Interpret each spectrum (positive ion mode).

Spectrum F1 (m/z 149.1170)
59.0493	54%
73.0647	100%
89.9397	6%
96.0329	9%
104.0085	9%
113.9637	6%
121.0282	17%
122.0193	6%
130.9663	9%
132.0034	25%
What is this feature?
Assigned ions: 73.0647 C4H9O+, 59.0493 C3H7O+. C7H17O3+; most likely C7H16O3 as [M+H]+. No structure assigned. Class: Organooxygen compounds. Estimated probability 0.95. Eluted at 0.0 min.
Possible structures for C7H16O3 [M+H]+ (probability): 1-(1-methoxypropan-2-yloxy)propan-2-ol, COCC(C)OCC(C)O: 8%; 2-(2-methoxypropoxy)propan-1-ol, COC(C)COC(C)CO: 3%; 1-(2-methoxypropoxy)propan-2-ol, COC(C)COCC(C)O: 3%; something else: 86%

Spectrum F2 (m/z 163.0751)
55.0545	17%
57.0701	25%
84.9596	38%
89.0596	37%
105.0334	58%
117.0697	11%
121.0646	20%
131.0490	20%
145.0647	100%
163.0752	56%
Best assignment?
Assigned ions: 145.0647 C10H9O+, 105.0334 C7H5O+. Ion formula C10H11O2+; adduct and structure open. Estimated probability 1.00. Eluted at 0.1 min.

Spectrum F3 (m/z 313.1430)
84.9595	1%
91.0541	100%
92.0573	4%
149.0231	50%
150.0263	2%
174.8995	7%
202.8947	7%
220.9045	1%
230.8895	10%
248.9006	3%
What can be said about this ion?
Assigned ions: 149.0231 C8H5O3+, 91.0541 C7H7+. [M+H]+ of C19H20O4: Benzyl butyl phthalate, CCCCOC(=O)c1ccccc1C(=O)OCc1ccccc1, or an isomer much like it. Class: Benzene and substituted derivatives. Estimated probability 0.97. Eluted at 0.3 min.
Possible structures for C19H20O4 [M+H]+ (probability): Benzyl butyl phthalate, CCCCOC(=O)c1ccccc1C(=O)OCc1ccccc1: 47%; something else: 53%

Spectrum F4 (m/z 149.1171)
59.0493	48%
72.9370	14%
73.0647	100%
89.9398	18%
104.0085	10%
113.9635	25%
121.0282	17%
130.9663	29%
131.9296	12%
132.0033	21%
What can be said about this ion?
Main product ions: 73.0647 C4H9O+, 59.0493 C3H7O+. C7H17O3+; most likely C7H16O3 as [M+H]+. No structure assigned. Class: Organooxygen compounds. Estimated probability 0.98. Eluted at 0.4 min.

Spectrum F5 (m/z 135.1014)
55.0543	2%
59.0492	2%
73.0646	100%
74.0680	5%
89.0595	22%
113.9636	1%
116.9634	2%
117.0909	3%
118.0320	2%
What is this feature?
Peaks explained: 89.0595 C4H9O2+, 73.0646 C4H9O+. Ion formula C6H15O3+; adduct and structure open. Class: Organooxygen compounds. Estimated probability 1.00. Eluted at 0.5 min.

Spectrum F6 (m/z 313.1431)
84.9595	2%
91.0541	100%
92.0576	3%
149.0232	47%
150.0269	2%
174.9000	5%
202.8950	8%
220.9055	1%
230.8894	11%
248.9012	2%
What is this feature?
Peaks explained: 149.0232 C8H5O3+, 91.0541 C7H7+. [M+H]+ of C19H20O4: Benzyl butyl phthalate, CCCCOC(=O)c1ccccc1C(=O)OCc1ccccc1, or an isomer much like it. Class: Benzene and substituted derivatives. Estimated probability 0.97. Eluted at 0.6 min.
Possible structures for C19H20O4 [M+H]+ (probability): Benzyl butyl phthalate, CCCCOC(=O)c1ccccc1C(=O)OCc1ccccc1: 47%; something else: 53%

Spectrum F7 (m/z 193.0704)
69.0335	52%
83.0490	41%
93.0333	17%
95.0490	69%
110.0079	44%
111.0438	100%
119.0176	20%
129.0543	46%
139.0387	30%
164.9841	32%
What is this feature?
Fragments: 111.0438 C6H7O2+, 95.0490 C6H7O+, 69.0335 C4H5O+. [M+H]+ of C7H12O6. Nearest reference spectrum Quinic acid, O=C(O)C1(O)CC(O)C(O)C(O)C1; the fit is partial, so an isomer is as likely. Class: Organooxygen compounds. Eluted at 1.4 min.

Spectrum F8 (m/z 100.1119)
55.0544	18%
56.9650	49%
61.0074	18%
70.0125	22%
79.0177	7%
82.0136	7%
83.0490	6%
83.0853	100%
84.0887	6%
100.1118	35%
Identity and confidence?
Peaks explained: 83.0853 C6H11+, 55.0544 C4H7+. Ion formula C6H14N+; adduct and structure open. Class: Organonitrogen compounds. Estimated probability 0.99. Eluted at 1.4 min.

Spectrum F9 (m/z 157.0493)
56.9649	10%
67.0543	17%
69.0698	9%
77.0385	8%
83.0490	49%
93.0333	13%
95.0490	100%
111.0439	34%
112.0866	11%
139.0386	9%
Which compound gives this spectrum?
Assigned ions: 95.0490 C6H7O+, 83.0490 C5H7O+. Ion formula C7H9O4+; adduct and structure open. Possibly formed in the source. Estimated probability 1.00. Eluted at 1.4 min.

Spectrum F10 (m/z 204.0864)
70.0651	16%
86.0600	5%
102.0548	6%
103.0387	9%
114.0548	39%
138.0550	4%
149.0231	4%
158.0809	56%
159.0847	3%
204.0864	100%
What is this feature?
Main product ions: 158.0809 C7H12NO3+, 114.0548 C5H8NO2+, 70.0651 C4H8N+. Ion formula C8H14NO5+; adduct and structure open. Class: Carboxylic acids and derivatives. Estimated probability 1.00. Eluted at 1.4 min.

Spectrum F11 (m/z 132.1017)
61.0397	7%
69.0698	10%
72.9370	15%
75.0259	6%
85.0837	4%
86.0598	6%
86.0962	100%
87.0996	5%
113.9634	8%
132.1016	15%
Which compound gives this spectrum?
Fragments: 86.0962 C5H12N+, 86.0598 C4H8NO+, 69.0698 C5H9+. C6H14NO2+; most likely C6H13NO2 as [M+H]+. No structure assigned. Class: Carboxylic acids and derivatives. Estimated probability 0.95. Eluted at 1.4 min.
Possible structures for C6H13NO2 [M+H]+ (probability): Leucine, CC(C)CC(N)C(=O)O: 28%; Isoleucine, CCC(C)C(N)C(=O)O: 12%; Norleucine, CCCCC(N)C(=O)O: 5%; something else: 55%

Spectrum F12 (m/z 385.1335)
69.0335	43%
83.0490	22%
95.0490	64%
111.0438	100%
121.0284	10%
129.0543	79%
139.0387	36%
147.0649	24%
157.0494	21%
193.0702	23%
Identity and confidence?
Main product ions: 147.0649 C6H11O4+, 139.0387 C7H7O3+, 129.0543 C6H9O3+, 111.0438 C6H7O2+, 95.0490 C6H7O+, 69.0335 C4H5O+. Ion formula C14H25O12+; adduct and structure open. Estimated probability 1.00. Eluted at 1.5 min.
Possible structures for C7H12O6 [2M+H]+ (probability): Quinic acid, O=C(O)C1(O)CC(O)C(O)C(O)C1: 30%; [(3R,5R)-1,3,4,5-tetrahydroxycyclohexyl] formate, O=COC1(O)CC(O)C(O)C(O)C1: 5%; 1,2,3,4-tetrahydroxycyclohexane-1-carboxylic acid, O=C(O)C1(O)CCC(O)C(O)C1O: 4%; something else: 61%

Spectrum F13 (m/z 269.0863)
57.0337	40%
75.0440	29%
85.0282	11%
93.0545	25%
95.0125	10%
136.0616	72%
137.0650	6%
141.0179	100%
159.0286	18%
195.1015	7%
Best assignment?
Fragments: 159.0286 C6H7O5+, 141.0179 C6H5O4+, 93.0545 C3H9O3+, 85.0282 C4H5O2+, 75.0440 C3H7O2+, 57.0337 C3H5O+. C9H17O9+; most likely C9H16O9 as [M+H]+. No structure assigned. Estimated probability 0.97. Eluted at 1.5 min.
Possible structures for C9H16O9 [M+H]+ (probability): O=C(O)C1OC(OCC(O)CO)C(O)C(O)C1O (in silico): 6%; O=C(O)C1OC(OC(CO)CO)C(O)C(O)C1O (in silico): 5%; something else: 89%

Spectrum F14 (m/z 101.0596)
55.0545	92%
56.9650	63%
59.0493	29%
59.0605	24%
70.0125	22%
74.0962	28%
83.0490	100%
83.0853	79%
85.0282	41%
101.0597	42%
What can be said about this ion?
Assigned ions: 85.0282 C4H5O2+, 83.0490 C5H7O+, 59.0493 C3H7O+, 55.0545 C4H7+. C5H9O2+; most likely C5H8O2 as [M+H]+. No structure assigned. Estimated probability 0.95. Eluted at 1.5 min.
Possible structures for C5H8O2 [M+H]+ (probability): Acetylacetone, CC(=O)CC(C)=O: 25%; 4-Oxopentanal, CC(=O)CCC=O: 11%; Glutaraldehyde, O=CCCCC=O: 7%; 5-valerolactone, O=C1CCCCO1: 6%; something else: 51%

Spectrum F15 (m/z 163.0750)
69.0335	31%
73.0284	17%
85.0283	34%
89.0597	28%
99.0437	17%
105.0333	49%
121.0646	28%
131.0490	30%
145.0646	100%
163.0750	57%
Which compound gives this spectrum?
Assigned ions: 145.0646 C10H9O+, 131.0490 C9H7O+, 121.0646 C8H9O+, 105.0333 C7H5O+, 85.0283 C4H5O2+, 69.0335 C4H5O+. Ion formula C10H11O2+; adduct and structure open. Estimated probability 1.00. Eluted at 1.5 min.

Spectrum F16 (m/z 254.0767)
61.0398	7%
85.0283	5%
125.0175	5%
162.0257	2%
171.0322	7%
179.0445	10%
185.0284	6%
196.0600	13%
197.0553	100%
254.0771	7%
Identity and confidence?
C10H12N3O5+; most likely C10H11N3O5 as [M+H]+. No structure assigned. Class: Carboxylic acids and derivatives. Estimated probability 0.83. Eluted at 1.5 min.
Possible structures for C10H11N3O5 [M+H]+ (probability): O=C(O)CNC(=O)c1c(O)nc2n(c1=O)CCC2 (in silico): 15%; O=C(O)CNC(=O)c1c(O)c2c([nH]c1=O)CNC2: 3%; something else: 82%

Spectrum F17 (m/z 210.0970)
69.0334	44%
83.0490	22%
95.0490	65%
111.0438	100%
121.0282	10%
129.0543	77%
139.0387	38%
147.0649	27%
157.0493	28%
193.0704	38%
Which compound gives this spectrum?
Assigned ions: 129.0543 C6H9O3+, 111.0438 C6H7O2+. C7H12O6, [M+NH4]+: Quinic acid or an isomer (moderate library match). O=C(O)C1(O)CC(O)C(O)C(O)C1. Compound class: Organic oxygen compounds / Organooxygen compounds. Eluted at 1.5 min.

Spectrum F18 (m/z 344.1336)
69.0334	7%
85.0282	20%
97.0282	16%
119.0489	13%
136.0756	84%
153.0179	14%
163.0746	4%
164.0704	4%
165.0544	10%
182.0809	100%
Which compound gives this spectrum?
Main product ions: 182.0809 C9H12NO3+, 136.0756 C8H10NO+, 85.0282 C4H5O2+. C15H22NO8+; most likely C15H21NO8 as [M+H]+. No structure assigned. Class: Carboxylic acids and derivatives. Estimated probability 0.97. Eluted at 1.6 min.
Possible structures for C15H21NO8 [M+H]+ (probability): beta-Glucopyranosyl-O-tyrosine, NC(Cc1ccc(OC2OC(CO)C(O)C(O)C2O)cc1)C(=O)O: 27%; O=C(O)C(Cc1ccc(O)cc1)NC1OC(CO)C(O)C(O)C1O: 24%; something else: 49%

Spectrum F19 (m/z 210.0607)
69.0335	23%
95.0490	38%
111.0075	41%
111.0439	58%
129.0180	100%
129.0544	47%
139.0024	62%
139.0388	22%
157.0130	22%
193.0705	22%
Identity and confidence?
Main product ions: 157.0130 C6H5O5+, 129.0180 C5H5O4+, 111.0075 C5H3O3+, 69.0335 C4H5O+. [M+NH4]+, C6H8O7, O=C(O)CC(O)(CC(=O)O)C(=O)O, Citric acid [level 2]. (Carboxylic acids and derivatives). Eluted at 1.6 min.

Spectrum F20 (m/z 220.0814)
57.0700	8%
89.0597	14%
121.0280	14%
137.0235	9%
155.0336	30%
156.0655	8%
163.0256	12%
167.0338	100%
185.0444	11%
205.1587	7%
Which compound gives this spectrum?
Peaks explained: 185.0444 C8H9O5+, 167.0338 C8H7O4+, 155.0336 C7H7O4+, 137.0235 C7H5O3+, 121.0280 C7H5O2+, 89.0597 C4H9O2+. C8H14NO6+; most likely C8H10O6 as [M+NH4]+. No structure assigned. Estimated probability 0.96. Eluted at 1.6 min.
Possible structures for C8H10O6 [M+NH4]+ (probability): 5-(1,2,3-trihydroxypropyl)furan-2-carboxylic acid, O=C(O)c1ccc(C(O)C(O)CO)o1: 48%; 6-(1,2-dihydroxyethyl)oxepane-3,4,5-trione, O=C1COCC(C(O)CO)C(=O)C1=O: 10%; O=C1C=C2C(O)C(CO)OC(O)C2O1: 6%; something else: 36%

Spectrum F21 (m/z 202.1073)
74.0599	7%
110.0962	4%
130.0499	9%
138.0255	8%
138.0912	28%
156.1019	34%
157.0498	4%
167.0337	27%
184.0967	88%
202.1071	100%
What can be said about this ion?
Assigned ions: 184.0967 C9H14NO3+, 156.1019 C8H14NO2+, 138.0912 C8H12NO+, 130.0499 C5H8NO3+. Ion formula C9H16NO4+; adduct and structure open. Estimated probability 0.99. Eluted at 1.6 min.

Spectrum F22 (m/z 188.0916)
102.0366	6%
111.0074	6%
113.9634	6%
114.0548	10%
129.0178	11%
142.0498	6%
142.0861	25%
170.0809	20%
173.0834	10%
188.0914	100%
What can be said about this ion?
Fragments: 170.0809 C8H12NO3+, 142.0861 C7H12NO2+, 129.0178 C5H5O4+, 114.0548 C5H8NO2+. Ion formula C8H14NO4+; adduct and structure open. Estimated probability 1.00. Eluted at 1.6 min.

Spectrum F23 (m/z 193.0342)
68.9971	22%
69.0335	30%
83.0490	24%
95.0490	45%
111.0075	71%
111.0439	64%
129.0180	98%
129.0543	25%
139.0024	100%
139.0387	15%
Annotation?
Main product ions: 129.0180 C5H5O4+, 111.0075 C5H3O3+, 69.0335 C4H5O+, 68.9971 C3HO2+. C6H9O7+; most likely C6H8O7 as [M+H]+. No structure assigned. Estimated probability 0.96. Eluted at 1.6 min.
Possible structures for C6H8O7 [M+H]+ (probability): Citric acid, O=C(O)CC(O)(CC(=O)O)C(=O)O: 47%; 2-(dioxiran-3-ylmethyl)-2-hydroxybutanedioic acid, O=C(O)CC(O)(CC1OO1)C(=O)O: 6%; 2-[(3R)-3,5,5-trihydroxy-2-oxooxolan-3-yl]acetic acid, O=C(O)CC1(O)CC(O)(O)OC1=O: 3%; something else: 44%

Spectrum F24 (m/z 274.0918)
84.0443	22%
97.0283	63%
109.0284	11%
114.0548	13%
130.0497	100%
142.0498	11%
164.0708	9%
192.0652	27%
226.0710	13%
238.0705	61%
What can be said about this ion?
Fragments: 238.0705 C11H12NO5+, 130.0497 C5H8NO3+, 97.0283 C5H5O2+. Ion formula C11H16NO7+; adduct and structure open. Class: Carboxylic acids and derivatives. Estimated probability 0.99. Eluted at 1.7 min.
Possible structures for C11H17NO8 [M+H-H2O]+ (probability): N-Fructosyl pyroglutamate, O=C(O)C1CCC(=O)N1CC1(O)OC(CO)C(O)C1O: 12%; O=C(O)C1CCC(=O)N1CC1(O)OCC(O)C(O)C1O: 7%; O=C(CN1C(=O)CCC1C(=O)O)C(O)C(O)C(O)CO: 4%; something else: 77%

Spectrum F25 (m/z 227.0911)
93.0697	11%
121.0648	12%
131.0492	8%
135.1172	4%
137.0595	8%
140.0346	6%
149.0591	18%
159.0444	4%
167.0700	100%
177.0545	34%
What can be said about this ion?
Main product ions: 177.0545 C10H9O3+, 167.0700 C9H11O3+, 149.0591 C9H9O2+, 121.0648 C8H9O+. C11H15O5+; most likely C11H14O5 as [M+H]+. No structure assigned. Estimated probability 0.96. Eluted at 1.7 min.

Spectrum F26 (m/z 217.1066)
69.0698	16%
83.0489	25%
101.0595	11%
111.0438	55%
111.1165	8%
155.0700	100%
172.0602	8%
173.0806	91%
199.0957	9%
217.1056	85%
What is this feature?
Assigned ions: 173.0806 C8H13O4+, 155.0700 C8H11O3+. Ion formula C10H17O5+; adduct and structure open. Estimated probability 0.99. Eluted at 1.7 min.

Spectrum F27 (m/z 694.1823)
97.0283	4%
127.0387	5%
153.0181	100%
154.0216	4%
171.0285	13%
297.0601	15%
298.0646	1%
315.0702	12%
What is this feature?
Fragments: 297.0601 C13H13O8+, 171.0285 C7H7O5+, 153.0181 C7H5O4+. C27H36NO20+; most likely C27H32O20 as [M+NH4]+. No structure assigned. Estimated probability 0.96. Eluted at 1.8 min.

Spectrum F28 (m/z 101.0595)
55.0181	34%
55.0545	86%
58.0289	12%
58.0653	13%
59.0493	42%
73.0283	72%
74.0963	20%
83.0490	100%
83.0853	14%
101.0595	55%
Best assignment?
Ion formula C5H9O2+; adduct and structure open. Possibly formed in the source. Estimated probability 1.00. Eluted at 1.9 min.

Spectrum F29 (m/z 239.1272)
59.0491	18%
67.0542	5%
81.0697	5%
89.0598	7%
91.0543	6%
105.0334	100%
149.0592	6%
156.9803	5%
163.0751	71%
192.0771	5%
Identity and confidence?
Main product ions: 163.0751 C10H11O2+, 105.0334 C7H5O+. C13H19O4+; most likely C13H18O4 as [M+H]+. No structure assigned. Estimated probability 0.97. Eluted at 1.9 min.
Possible structures for C13H18O4 [M+H]+ (probability): 2-[2-(2-methoxyethoxy)ethoxy]-1-phenylethanone, COCCOCCOCC(=O)c1ccccc1: 14%; 1-(2-hydroxypropoxy)propan-2-yl benzoate, CC(O)COCC(C)OC(=O)c1ccccc1: 9%; something else: 77%

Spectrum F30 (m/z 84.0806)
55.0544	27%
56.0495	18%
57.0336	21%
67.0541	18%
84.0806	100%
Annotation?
Fragments: 67.0541 C5H7+, 56.0495 C3H6N+, 55.0544 C4H7+. Ion formula C5H10N+; adduct and structure open. Estimated probability 1.00. Eluted at 1.9 min.
Possible structures for C5H11NO [M+H-H2O]+ (probability): Pentanamide, CCCCC(N)=O: 13%; 5-Aminopentanal, NCCCCC=O: 3%; something else: 84%

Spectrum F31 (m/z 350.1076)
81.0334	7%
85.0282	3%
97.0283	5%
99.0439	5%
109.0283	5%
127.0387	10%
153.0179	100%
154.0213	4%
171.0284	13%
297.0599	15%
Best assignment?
Main product ions: 297.0599 C13H13O8+, 171.0284 C7H7O5+, 153.0179 C7H5O4+. Ion formula C13H20NO10+; adduct and structure open. Class: Benzene and substituted derivatives. Estimated probability 0.99. Eluted at 1.9 min.

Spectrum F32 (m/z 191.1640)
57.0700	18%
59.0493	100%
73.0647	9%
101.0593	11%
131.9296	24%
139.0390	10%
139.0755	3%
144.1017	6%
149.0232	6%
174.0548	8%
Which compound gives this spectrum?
Peaks explained: 101.0593 C5H9O2+, 59.0493 C3H7O+, 57.0700 C4H9+. C10H23O3+; most likely C10H22O3 as [M+H]+. No structure assigned. Class: Organooxygen compounds. Estimated probability 0.95. Eluted at 1.9 min.
Possible structures for C10H22O3 [M+H]+ (probability): 1-(1-butoxypropoxy)propan-1-ol, CCCCOC(CC)OC(O)CC: 5%; 3-(3-butoxypropoxy)propan-1-ol, CCCCOCCCOCCCO (in silico): 4%; 1-(1-butoxypropan-2-yloxy)propan-2-ol, CCCCOCC(C)OCC(C)O: 3%; something else: 88%

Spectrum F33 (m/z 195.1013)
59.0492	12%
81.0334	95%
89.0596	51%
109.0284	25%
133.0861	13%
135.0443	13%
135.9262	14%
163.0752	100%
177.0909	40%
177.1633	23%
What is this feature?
Main product ions: 177.0909 C11H13O2+, 163.0752 C10H11O2+, 135.0443 C8H7O2+, 109.0284 C6H5O2+, 81.0334 C5H5O+, 59.0492 C3H7O+. Ion formula C11H15O3+; adduct and structure open. Estimated probability 1.00. Eluted at 2.0 min.

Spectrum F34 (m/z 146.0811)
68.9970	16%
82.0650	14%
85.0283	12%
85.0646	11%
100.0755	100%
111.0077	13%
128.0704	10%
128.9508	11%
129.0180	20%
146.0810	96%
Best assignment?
Main product ions: 100.0755 C5H10NO+, 85.0283 C4H5O2+, 82.0650 C5H8N+, 68.9970 C3HO2+. C6H12NO3+; most likely C6H11NO3 as [M+H]+. No structure assigned. Class: Carboxylic acids and derivatives. Estimated probability 0.94. Eluted at 2.1 min.

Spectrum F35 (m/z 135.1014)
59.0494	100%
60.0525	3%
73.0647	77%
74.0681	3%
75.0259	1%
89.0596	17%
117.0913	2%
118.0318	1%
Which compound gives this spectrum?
Fragments: 89.0596 C4H9O2+, 73.0647 C4H9O+, 59.0494 C3H7O+. Ion formula C6H15O3+; adduct and structure open. Class: Organooxygen compounds. Estimated probability 1.00. Eluted at 2.1 min.

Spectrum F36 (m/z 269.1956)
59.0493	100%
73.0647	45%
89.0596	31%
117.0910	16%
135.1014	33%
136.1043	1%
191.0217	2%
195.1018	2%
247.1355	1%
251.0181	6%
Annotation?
Assigned ions: 135.1014 C6H15O3+, 89.0596 C4H9O2+, 73.0647 C4H9O+, 59.0493 C3H7O+. Ion formula C12H29O6+; adduct and structure open. Class: Organooxygen compounds. Estimated probability 0.98. Eluted at 2.1 min.

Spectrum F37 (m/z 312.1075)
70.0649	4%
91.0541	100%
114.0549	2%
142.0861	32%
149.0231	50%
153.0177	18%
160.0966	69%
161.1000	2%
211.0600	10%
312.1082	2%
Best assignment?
Main product ions: 160.0966 C7H14NO3+, 149.0231 C8H5O3+, 91.0541 C7H7+. Ion formula C14H18NO7+; adduct and structure open. Estimated probability 0.99. Eluted at 2.1 min.

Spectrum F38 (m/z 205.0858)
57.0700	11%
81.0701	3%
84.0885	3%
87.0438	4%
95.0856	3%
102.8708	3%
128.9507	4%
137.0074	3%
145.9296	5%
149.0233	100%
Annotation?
Fragments: 149.0233 C8H5O3+, 57.0700 C4H9+. Ion formula C12H13O3+; adduct and structure open. Estimated probability 1.00. Eluted at 2.1 min.

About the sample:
The study covers: Aspergillaceae sp., Meruliaceae sp.
Acquired on: Q Exactive Plus
Sample: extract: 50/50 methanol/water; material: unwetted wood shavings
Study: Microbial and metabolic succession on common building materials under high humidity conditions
